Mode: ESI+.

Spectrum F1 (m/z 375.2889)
375.2901 <12> C24H39O3+ precursor
358.2777 <20>
357.2777 <100> C24H37O2+ loss of H2O
339.2675 <29> C24H35O+ loss of 2 H2O
247.1709 <12>
207.1396 <13>
175.1472 <15> C13H19+
161.1332 <11>
147.1160 <39> C11H15+
135.1183 <19>
121.1018 <15> C9H13+
119.0860 <13> C9H11+
109.1031 <17>
81.0708 <9>
Interpretation: The ion is C24H39O3+. Likely class: Steroids and steroid derivatives. Confidence 1.00. Eluted at 383 s.

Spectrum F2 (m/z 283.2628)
265.2519 <100> C18H33O+ loss of H2O
247.2416 <92> C18H31+ loss of 2 H2O
181.1579 <27> C12H21O+ loss of C6H14O
177.1627 <28>
167.1421 <30> C11H19O+ loss of C7H16O
153.1265 <39> C10H17O+ loss of C8H18O
149.1318 <40> C11H17+ loss of C7H18O2
139.1108 <41> C9H15O+ loss of C9H20O
135.1164 <40> C10H15+ loss of C8H20O2
121.1015 <34> C9H13+ loss of C9H22O2
97.1011 <43> C7H13+ loss of C11H22O2
95.0860 <30> C7H11+ loss of C11H24O2
85.1013 <45> C6H13+ loss of C12H22O2
83.0860 <39> C6H11+
Interpretation: The ion is C18H35O2+. Confidence 1.00. Eluted at 386 s.

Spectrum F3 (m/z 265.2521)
265.2520 <100> C18H33O+ precursor
248.2434 <13>
247.2410 <31> C18H31+ loss of H2O
163.1456 <9>
149.1305 <8>
135.1172 <8> C10H15+ loss of C8H18O
123.1163 <6> C9H15+ loss of C9H18O
121.1003 <15> C9H13+ loss of C9H20O
111.0792 <6> C7H11O+ loss of C11H22
109.1004 <10> C8H13+ loss of C10H20O
97.1008 <7> C7H13+ loss of C11H20O
95.0840 <6>
83.0863 <7> C6H11+ loss of C12H22O
81.0697 <10> C6H9+ loss of C12H24O
Interpretation: The ion is C18H33O+. Confidence 1.00. Eluted at 386 s.

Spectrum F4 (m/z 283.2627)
265.2523 <100> C18H33O+ loss of H2O
247.2416 <85> C18H31+ loss of 2 H2O
167.1427 <22> C11H19O+ loss of C7H16O
163.1480 <24>
153.1268 <27> C10H17O+ loss of C8H18O
149.1322 <32> C11H17+ loss of C7H18O2
139.1114 <31> C9H15O+ loss of C9H20O
135.1169 <39> C10H15+ loss of C8H20O2
125.0958 <30> C8H13O+ loss of C10H22O
121.1011 <26> C9H13+ loss of C9H22O2
97.1013 <33> C7H13+ loss of C11H22O2
95.0856 <25> C7H11+ loss of C11H24O2
85.1015 <30> C6H13+ loss of C12H22O2
83.0859 <33> C6H11+
Interpretation: The ion is C18H35O2+. Confidence 1.00. Eluted at 387 s.

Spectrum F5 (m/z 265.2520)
265.2526 <100> C18H33O+ precursor
248.2452 <13>
247.2413 <44> C18H31+ loss of H2O
163.1477 <8> C12H19+ loss of C6H14O
149.1322 <8> C11H17+ loss of C7H16O
135.1157 <13> C10H15+ loss of C8H18O
121.1013 <11> C9H13+ loss of C9H20O
109.1013 <9> C8H13+ loss of C10H20O
107.0856 <6> C8H11+ loss of C10H22O
97.1010 <11> C7H13+ loss of C11H20O
95.0851 <10> C7H11+ loss of C11H22O
93.0707 <6>
83.0860 <10> C6H11+ loss of C12H22O
81.0693 <9> C6H9+ loss of C12H24O
Interpretation: The ion is C18H33O+. Likely class: Fatty Acyls. Confidence 1.00. Eluted at 387 s.

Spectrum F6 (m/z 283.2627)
265.2524 <100> C18H33O+ loss of H2O
247.2414 <91> C18H31+ loss of 2 H2O
177.1637 <27>
167.1426 <27> C11H19O+ loss of C7H16O
163.1476 <31>
153.1270 <32> C10H17O+ loss of C8H18O
149.1320 <37> C11H17+ loss of C7H18O2
139.1113 <38> C9H15O+ loss of C9H20O
135.1168 <42> C10H15+ loss of C8H20O2
121.1011 <32> C9H13+ loss of C9H22O2
97.1015 <32> C7H13+ loss of C11H22O2
95.0856 <29> C7H11+ loss of C11H24O2
85.1017 <38> C6H13+ loss of C12H22O2
83.0861 <35> C6H11+
Interpretation: The ion is C18H35O2+. Confidence 1.00. Eluted at 388 s.

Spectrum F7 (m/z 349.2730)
349.2739 <100> C22H37O3+ precursor
331.2561 <4>
293.2096 <40> C18H29O3+ loss of C4H8
258.1984 <5> C18H26O+•
227.1948 <9>
179.1433 <40> C12H19O+ loss of C10H18O2
173.1331 <5>
168.1459 <6>
165.1310 <5>
147.1202 <5>
137.1019 <5>
123.0818 <11>
109.0661 <4>
107.0878 <4>
Interpretation: The ion is C22H37O3+. Confidence 0.96. Eluted at 390 s.
Candidates for C22H36O3 [M+H]+, with the chance of each: CCCC=Cc1oc(CCCCCCCCCCC(=O)O)c(C)c1C 20%; 12,15-Epoxy-13,14-dimethyleicosa-10,12,14-trienoic acid, CCCCCc1oc(C=CCCCCCCCCC(=O)O)c(C)c1C 13%; other 67%

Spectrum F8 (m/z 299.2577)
299.2573 <100> C18H35O3+ precursor
281.2465 <21> C18H33O2+ loss of H2O
263.2369 <19> C18H31O+ loss of 2 H2O
253.2522 <18>
245.2254 <12> C18H29+ loss of 3 H2O
141.1274 <34> C9H17O+ loss of C9H18O2
125.1327 <5> C9H17+ loss of C9H18O3
123.1164 <10> C9H15+ loss of C9H20O3
111.1168 <8> C8H15+ loss of C10H20O3
109.1018 <6> C8H13+ loss of C10H22O3
97.1012 <11> C7H13+
95.0857 <6> C7H11+
83.0857 <10> C6H11+
81.0703 <12> C6H9+
Interpretation: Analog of FA 18:2; mass difference +18.0106, +H2O. Ion formula C18H35O3+. Treat the relationship as a lead only. Eluted at 397 s.

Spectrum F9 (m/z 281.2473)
281.2464 <28> C18H33O2+ precursor
263.2350 <21> C18H31O+ loss of H2O
253.2545 <36>
245.2246 <33> C18H29+ loss of 2 H2O
235.2419 <17> C17H31+ loss of CH2O2
141.1272 <100> C9H17O+ loss of C9H16O
123.1160 <44> C9H15+ loss of C9H18O2
111.1164 <18> C8H15+ loss of C10H18O2
109.1003 <35> C8H13+ loss of C10H20O2
107.0859 <16> C8H11+ loss of C10H22O2
97.1010 <32> C7H13+ loss of C11H20O2
95.0851 <43> C7H11+ loss of C11H22O2
83.0868 <27>
81.0701 <58> C6H9+
Interpretation: The ion is C18H33O2+. Confidence 1.00. Eluted at 397 s.

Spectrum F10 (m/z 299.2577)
299.2574 <100> C18H35O3+ precursor
281.2474 <18> C18H33O2+ loss of H2O
263.2378 <18>
253.2529 <20> C17H33O+ loss of CH2O2
245.2262 <14> C18H29+ loss of 3 H2O
141.1269 <31> C9H17O+ loss of C9H18O2
125.1322 <6> C9H17+ loss of C9H18O3
123.1167 <10> C9H15+ loss of C9H20O3
111.1166 <10> C8H15+ loss of C10H20O3
109.1022 <5>
97.1016 <12> C7H13+
95.0861 <8> C7H11+
83.0859 <11> C6H11+
81.0704 <11> C6H9+
Interpretation: The ion is C18H35O3+. Likely class: Fatty Acyls. Confidence 1.00. Eluted at 398 s.

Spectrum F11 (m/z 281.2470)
281.2469 <27> C18H33O2+ precursor
263.2345 <23>
253.2508 <28> C17H33O+ loss of CO
245.2258 <20> C18H29+ loss of 2 H2O
141.1272 <100> C9H17O+ loss of C9H16O
123.1166 <31> C9H15+ loss of C9H18O2
119.0858 <16> C9H11+ loss of C9H22O2
111.1164 <16> C8H15+ loss of C10H18O2
109.1007 <26> C8H13+ loss of C10H20O2
107.0862 <29> C8H11+ loss of C10H22O2
97.1014 <48> C7H13+ loss of C11H20O2
95.0862 <34> C7H11+ loss of C11H22O2
83.0856 <37> C6H11+ loss of C12H22O2
81.0700 <54> C6H9+
Interpretation: The ion is C18H33O2+. Confidence 1.00. Eluted at 398 s.

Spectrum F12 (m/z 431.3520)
431.3516 <100> C28H47O3+ precursor
414.3405 <4>
413.3411 <4> C28H45O2+ loss of H2O
231.1394 <4>
221.1170 <9> C13H17O3+
217.1234 <5>
205.1213 <4> C13H17O2+
203.1058 <3>
191.1071 <6> C12H15O2+
177.0905 <4> C11H13O2+
152.0785 <8>
151.0752 <76> C9H11O2+
123.1173 <3>
123.0801 <4> C8H11O+
Interpretation: The ion is C28H47O3+. Likely class: Prenol lipids. Confidence 1.00. Eluted at 405 s.

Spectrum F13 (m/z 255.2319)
238.2226 <18>
237.2197 <73> C16H29O+ loss of H2O
220.2129 <24>
219.2104 <100> C16H27+ loss of 2 H2O
181.1603 <22>
171.1339 <22>
153.1269 <26> C10H17O+ loss of C6H14O
139.1128 <38>
137.1278 <21>
135.1171 <31> C10H15+ loss of C6H16O2
121.0994 <23>
97.1009 <47> C7H13+ loss of C9H18O2
85.1007 <45> C6H13+ loss of C10H18O2
81.0694 <23> C6H9+ loss of C10H22O2
Interpretation: The ion is C16H31O2+. Confidence 1.00. Eluted at 427 s.

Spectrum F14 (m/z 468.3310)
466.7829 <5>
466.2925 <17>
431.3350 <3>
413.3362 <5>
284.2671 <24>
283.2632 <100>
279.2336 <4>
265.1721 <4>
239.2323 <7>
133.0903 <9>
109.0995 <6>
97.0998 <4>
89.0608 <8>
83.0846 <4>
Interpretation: Unknown. Eluted at 443 s.

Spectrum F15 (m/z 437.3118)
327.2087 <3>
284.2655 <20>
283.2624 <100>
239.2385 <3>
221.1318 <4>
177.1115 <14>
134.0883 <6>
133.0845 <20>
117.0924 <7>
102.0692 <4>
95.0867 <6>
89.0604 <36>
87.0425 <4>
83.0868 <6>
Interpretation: Unknown. Eluted at 443 s.

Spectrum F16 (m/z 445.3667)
445.3659 <12> C29H49O3+ precursor
443.3304 <19>
442.4453 <9>
428.3560 <23>
427.3575 <100> C29H47O2+ loss of H2O
345.2786 <24> C23H37O2+ loss of C6H12O
276.2070 <8>
217.1215 <17> C14H17O2+
191.1040 <12>
173.0951 <8> C12H13O+
166.0950 <29>
165.0911 <90> C10H13O2+
135.1193 <16>
97.1032 <14>
Interpretation: The ion is C29H49O3+. Likely class: Prenol lipids. Confidence 0.97. Eluted at 447 s.

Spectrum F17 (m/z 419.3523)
401.3420 <15> C27H45O2+ loss of H2O
400.3340 <9>
192.1116 <6>
191.1063 <17> C12H15O2+
189.0921 <4>
178.0928 <8>
177.0900 <80> C11H13O2+
163.0736 <23>
151.0706 <4>
150.0700 <4>
138.0670 <8>
137.0593 <100> C8H9O2+
136.0506 <6>
81.0720 <3>
Interpretation: Ion C27H47O3+, likely [M+H]+ of C27H46O3; structure open. Likely class: Prenol lipids. Confidence 0.94. Eluted at 460 s.
Candidates for C27H46O3 [M+H]+, with the chance of each: Cc1cc(O)cc2c1OC(C)(CCCC(C)CCCC(C)CCCC(C)CO)CC2 49%; other 51%

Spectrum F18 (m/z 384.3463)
340.3501 <6>
339.3454 <18>
338.3394 <100> C22H44NO+ loss of CH2O2
321.3131 <19> C22H41O+ loss of CH5NO2
233.2226 <4>
205.1964 <7>
163.1413 <4>
135.1158 <10> C10H15+
123.1155 <4>
114.0894 <5>
109.1085 <5>
86.0967 <4> C5H12N+
85.0659 <5>
83.0858 <8> C6H11+
Interpretation: The ion is C23H46NO3+. Confidence 0.99. Eluted at 460 s.

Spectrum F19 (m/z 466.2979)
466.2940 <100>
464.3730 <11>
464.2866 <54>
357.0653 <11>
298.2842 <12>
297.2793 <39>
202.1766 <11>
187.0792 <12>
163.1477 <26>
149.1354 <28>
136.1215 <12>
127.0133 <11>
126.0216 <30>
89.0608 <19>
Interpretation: No confident match or formula. Eluted at 472 s.

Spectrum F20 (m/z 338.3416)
338.3412 <100> C22H44NO+ precursor
322.3154 <4>
321.3149 <17> C22H41O+ loss of NH3
303.3042 <5> C22H39+ loss of H2O + NH3
135.1167 <3> C10H15+
125.1315 <3> C9H17+
121.1012 <3> C9H13+
114.0908 <3> C6H12NO+
111.1170 <3> C8H15+
109.1006 <2> C8H13+
97.1014 <5> C7H13+
95.0866 <3>
83.0861 <6> C6H11+
81.0698 <2> C6H9+
Interpretation: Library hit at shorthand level: FA 22:1 amide | C22H43NO | [M+H]+. Belongs to fatty acid amide. Eluted at 502 s.

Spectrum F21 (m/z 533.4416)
531.4240 <7>
531.3965 <6>
531.3313 <8>
512.4029 <5>
341.3358 <5>
340.3310 <32>
339.3242 <100> C22H43O2+ loss of C8H18O5
282.2784 <6>
233.1698 <5>
228.2068 <8>
227.1983 <39>
199.1609 <5>
175.1326 <19> C9H19O3+
117.0912 <25> C6H13O2+
Interpretation: Ion C30H61O7+, likely [M+H]+ of C30H60O7; structure open. Confidence 0.94. Eluted at 520 s.
Candidates for C30H60O7 [M+H]+, with the chance of each: CCCCCCCCCCCCCCCCCCCC(=O)OCCOCCOCCOCCOCCO (in silico) 15%; other 85%

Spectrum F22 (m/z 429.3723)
429.3718 <100> C29H49O2+ precursor
427.3044 <7>
303.2294 <2>
275.1944 <3>
233.1509 <3>
219.1368 <6> C14H19O2+
205.1200 <9>
191.1066 <6> C12H15O2+
177.0909 <6> C11H13O2+
175.1117 <3> C12H15O+
167.0666 <3>
166.0943 <5>
165.0907 <32> C10H13O2+
163.1088 <7>
Interpretation: The ion is C29H49O2+. Confidence 0.99. Eluted at 546 s.

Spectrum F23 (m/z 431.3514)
431.3523 <100> C28H47O3+ precursor
429.3723 <11>
429.3167 <4>
429.2859 <3>
413.3399 <4> C28H45O2+ loss of H2O
207.1002 <9> C12H15O3+
193.0824 <6>
181.0862 <4> C10H13O3+
168.0714 <4>
167.0705 <33> C9H11O3+
165.0905 <9> C10H13O2+
165.0539 <9> C9H9O3+
151.0769 <8>
98.9837 <28>
Interpretation: The ion is C28H47O3+. Confidence 0.93. Eluted at 553 s.

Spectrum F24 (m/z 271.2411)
271.2422 <100> C20H31+ precursor
227.1356 <9>
215.1785 <20> C16H23+ loss of C4H8
177.1643 <7> C13H21+ loss of C7H10
135.1157 <11> C10H15+ loss of C10H16
133.1011 <7> C10H13+ loss of C10H18
131.0800 <8>
123.1121 <9>
121.1014 <7> C9H13+ loss of C11H18
119.0849 <23> C9H11+ loss of C11H20
117.0704 <7> C9H9+ loss of C11H22
93.0695 <11> C7H9+ loss of C13H22
93.0550 <7>
81.0721 <9>
Interpretation: The ion is C20H31+. Confidence 0.93. Eluted at 554 s.

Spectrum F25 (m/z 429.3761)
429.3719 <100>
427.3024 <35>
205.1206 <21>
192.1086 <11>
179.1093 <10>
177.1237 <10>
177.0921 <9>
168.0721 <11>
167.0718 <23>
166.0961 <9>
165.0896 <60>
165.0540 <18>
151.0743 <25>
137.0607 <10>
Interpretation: No confident match or formula. Eluted at 555 s.

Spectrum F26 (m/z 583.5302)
547.5063 <6> C36H67O3+ loss of 2 H2O
530.4913 <5>
529.5031 <6>
299.2567 <5> C18H35O3+
284.2675 <17>
283.2635 <100> C18H35O2+
266.2586 <6>
265.2524 <50> C18H33O+
247.2421 <10> C18H31+
199.1723 <5>
181.1558 <6>
167.1426 <5> C11H19O+
125.0954 <5> C8H13O+
85.1007 <5> C6H13+
Interpretation: The ion is C36H71O5+. Likely class: Fatty Acyls. Confidence 0.99. Eluted at 573 s.

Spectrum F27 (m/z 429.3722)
429.3723 <100> C29H49O2+ precursor
427.3030 <6>
247.1681 <2>
233.1534 <3> C15H21O2+ loss of C14H28
219.1349 <3>
205.1208 <8> C13H17O2+
191.1080 <8>
177.0913 <6> C11H13O2+
175.1146 <3>
166.0945 <5>
165.0902 <58> C10H13O2+
164.0823 <6>
163.1115 <8> C11H15O+
149.0968 <3>
Interpretation: The ion is C29H49O2+. Likely class: Prenol lipids. Confidence 0.99. Eluted at 581 s.
Candidates, with the chance of each: Cc1c(C)c2c(c(C)c1O)C=CC(C)(CCCC(C)CCCC(C)CCCC(C)C)O2 as [M+H]+ 12%; Tocopherylquinone, CC1=C(C)C(=O)C(CCC(C)(O)CCCC(C)CCCC(C)CCCC(C)C)=C(C)C1=O as [M+H-H2O]+ 9%; Cc1c(C)c2c(c(C)c1O)CCC(C)(CCCC(C)CCCC(C)CCCC(C)(C)O)O2 as [M+H-H2O]+ 4%; 13-hydroxy-alpha-tocopherol, Cc1c(C)c2c(c(C)c1O)CCC(C)(CCCC(C)CCCC(C)CCCC(C)CO)O2 as [M+H-H2O]+ 3%; other 72%

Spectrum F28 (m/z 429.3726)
429.3733 <100> C29H49O2+ precursor
427.3029 <3>
233.1513 <2>
219.1372 <5> C14H19O2+
205.1215 <11> C13H17O2+
191.1058 <5> C12H15O2+
177.0900 <6> C11H13O2+
175.1114 <2>
166.0935 <5>
165.0905 <61> C10H13O2+
164.0824 <6> C10H12O2+•
163.1105 <9> C11H15O+
149.0967 <5> C10H13O+
137.0958 <4> C9H13O+
Interpretation: The ion is C29H49O2+. Confidence 0.96. Eluted at 581 s.

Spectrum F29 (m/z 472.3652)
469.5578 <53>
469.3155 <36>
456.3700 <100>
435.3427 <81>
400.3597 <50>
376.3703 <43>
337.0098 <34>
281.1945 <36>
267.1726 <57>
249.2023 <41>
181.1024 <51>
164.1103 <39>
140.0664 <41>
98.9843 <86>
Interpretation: Not annotated. Eluted at 589 s.

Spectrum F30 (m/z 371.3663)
371.3664 <100> C27H47+ precursor
219.2107 <21> C16H27+ loss of C11H20
191.1805 <17>
177.1658 <15>
163.1467 <27>
151.1487 <17>
149.1315 <46> C11H17+
137.1324 <23> C10H17+
135.1158 <22> C10H15+
123.1181 <18>
111.1165 <21> C8H15+
109.1011 <25> C8H13+
95.0858 <51> C7H11+
81.0698 <33> C6H9+
Interpretation: The ion is C27H47+. Likely class: Steroids and steroid derivatives. Confidence 1.00. Eluted at 593 s.

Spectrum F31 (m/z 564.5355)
562.3256 <17>
561.3943 <9>
561.3264 <39>
551.4011 <5>
547.5307 <9>
546.5231 <44> C36H68NO2+ loss of H2O
515.3170 <9>
310.3098 <12> C20H40NO+
283.2793 <8>
282.2777 <12> C18H36NO+
265.2718 <23>
264.2671 <100> C18H34N+
262.2502 <25>
252.2679 <13> C17H34N+
Interpretation: Cer 18:1;O2/18:1, C36H69NO3, [M+H]+; ceramide by its class-specific fragments. Eluted at 597 s.

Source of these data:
Species: Homo sapiens
Instrument: maXis
Study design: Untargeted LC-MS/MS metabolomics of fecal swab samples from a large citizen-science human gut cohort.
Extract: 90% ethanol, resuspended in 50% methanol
Clinical group: healthy
Material: feces
Title: AmericanGut3K dataset
Accession: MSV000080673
